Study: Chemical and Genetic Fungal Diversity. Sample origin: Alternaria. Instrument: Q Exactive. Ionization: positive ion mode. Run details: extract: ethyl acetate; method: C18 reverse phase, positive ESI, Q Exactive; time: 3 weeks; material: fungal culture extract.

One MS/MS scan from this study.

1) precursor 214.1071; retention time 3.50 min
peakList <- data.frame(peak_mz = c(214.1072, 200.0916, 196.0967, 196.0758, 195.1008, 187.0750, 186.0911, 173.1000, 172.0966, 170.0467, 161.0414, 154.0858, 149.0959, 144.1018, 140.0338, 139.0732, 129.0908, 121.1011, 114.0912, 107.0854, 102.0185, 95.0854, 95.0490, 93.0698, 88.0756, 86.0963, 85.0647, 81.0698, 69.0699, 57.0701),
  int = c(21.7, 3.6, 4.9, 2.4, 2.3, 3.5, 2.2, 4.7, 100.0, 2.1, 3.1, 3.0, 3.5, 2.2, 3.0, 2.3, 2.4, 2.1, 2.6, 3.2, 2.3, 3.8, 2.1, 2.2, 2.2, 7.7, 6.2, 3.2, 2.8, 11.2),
  assignment = c("C10H16NO4+ (precursor)", NA, "C10H14NO3+ (loss of H2O)", NA, NA, NA, NA, NA, "C8H14NO3+ (loss of C2H2O)", NA, NA, NA, NA, NA, NA, NA, NA, NA, NA, NA, NA, NA, NA, NA, NA, "C5H12N+", "C5H9O+", NA, NA, "C4H9+"))
Assignment: Ion formula C10H16NO4+; adduct and structure open.
